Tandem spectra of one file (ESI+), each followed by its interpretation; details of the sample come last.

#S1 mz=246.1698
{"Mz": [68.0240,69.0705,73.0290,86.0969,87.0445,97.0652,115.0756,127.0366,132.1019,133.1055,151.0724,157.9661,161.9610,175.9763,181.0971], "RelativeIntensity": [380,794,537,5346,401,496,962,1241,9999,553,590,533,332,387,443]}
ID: Composition C12H24NO4+; not identified further. Retention time: 0.7 min.
Peak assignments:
  132.1019 C6H14NO2+
  115.0756 C6H11O2+
  97.0652 C6H9O+
  87.0445 C4H7O2+
  86.0969 C5H12N+
  73.0290 C3H5O2+
  69.0705 C5H9+

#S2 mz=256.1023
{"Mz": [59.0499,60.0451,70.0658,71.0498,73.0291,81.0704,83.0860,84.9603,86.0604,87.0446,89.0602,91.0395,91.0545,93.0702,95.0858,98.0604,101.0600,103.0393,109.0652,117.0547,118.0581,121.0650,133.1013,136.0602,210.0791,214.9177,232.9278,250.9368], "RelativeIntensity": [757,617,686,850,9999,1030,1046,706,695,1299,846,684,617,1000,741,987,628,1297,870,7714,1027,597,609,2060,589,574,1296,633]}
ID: Composition C8H18NO8+; not identified further. Retention time: 0.9 min.
Peak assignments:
  117.0547 C5H9O3+
  109.0652 C7H9O+
  103.0393 C4H7O3+
  101.0600 C5H9O2+
  95.0858 C7H11+
  93.0702 C7H9+
  91.0545 C7H7+
  91.0395 C3H7O3+
  89.0602 C4H9O2+
  87.0446 C4H7O2+
  83.0860 C6H11+
  81.0704 C6H9+
  73.0291 C3H5O2+
  71.0498 C4H7O+
  59.0499 C3H7O+

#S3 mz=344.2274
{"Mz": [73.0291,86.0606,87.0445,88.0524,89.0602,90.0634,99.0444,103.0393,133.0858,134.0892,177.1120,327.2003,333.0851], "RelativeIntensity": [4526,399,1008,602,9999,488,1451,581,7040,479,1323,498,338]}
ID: Best structure, with high confidence: heptaethylene glycol, OCCOCCOCCOCCOCCOCCOCCO (C14H30O8, [M+NH4]+). Retention time: 0.9 min.
Peak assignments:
  177.1120 C8H17O4+ from *CCOCCOCCOCCO
  133.0858 C6H13O3+ from *CCOCCOCCO
  103.0393 C4H7O3+
  99.0444 C5H7O2+
  89.0602 C4H9O2+ from *CCOCCO
  87.0445 C4H7O2+
  73.0291 C3H5O2+
Possible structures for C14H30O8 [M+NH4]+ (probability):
  0.91 heptaethylene glycol, OCCOCCOCCOCCOCCOCCOCCO
  0.09 not listed

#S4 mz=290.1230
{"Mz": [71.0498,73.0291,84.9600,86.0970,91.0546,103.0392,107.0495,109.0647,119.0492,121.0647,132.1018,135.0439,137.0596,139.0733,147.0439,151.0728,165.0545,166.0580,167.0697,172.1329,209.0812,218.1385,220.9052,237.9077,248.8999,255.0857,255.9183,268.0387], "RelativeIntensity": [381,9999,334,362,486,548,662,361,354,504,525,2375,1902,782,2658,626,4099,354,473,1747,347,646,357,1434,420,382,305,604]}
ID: Ion C12H20NO7+, likely [M+NH4]+ of C12H16O7; structure open. Retention time: 0.9 min.
Peak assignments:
  218.1385 C10H20NO4+
  172.1329 C9H18NO2+
  167.0697 C9H11O3+
  165.0545 C9H9O3+
  147.0439 C9H7O2+
  137.0596 C8H9O2+
  135.0439 C8H7O2+
  121.0647 C8H9O+
  107.0495 C7H7O+
  103.0392 C4H7O3+
  91.0546 C7H7+
  73.0291 C3H5O2+

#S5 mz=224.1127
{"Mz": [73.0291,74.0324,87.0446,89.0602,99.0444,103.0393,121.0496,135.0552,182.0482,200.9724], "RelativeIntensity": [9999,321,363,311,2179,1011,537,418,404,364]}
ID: Ion C8H18NO6+, likely [M+NH4]+ of C8H14O6; structure open. Retention time: 0.7 min.
Peak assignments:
  121.0496 C4H9O4+
  103.0393 C4H7O3+
  99.0444 C5H7O2+
  73.0291 C3H5O2+

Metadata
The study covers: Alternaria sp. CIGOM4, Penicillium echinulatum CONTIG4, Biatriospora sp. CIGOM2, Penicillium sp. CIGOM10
MS platform: Q Exactive Plus
Extract: methanol-chloroform 1:1, defatted with hexane
Material: fungal solid rice culture extract
Project: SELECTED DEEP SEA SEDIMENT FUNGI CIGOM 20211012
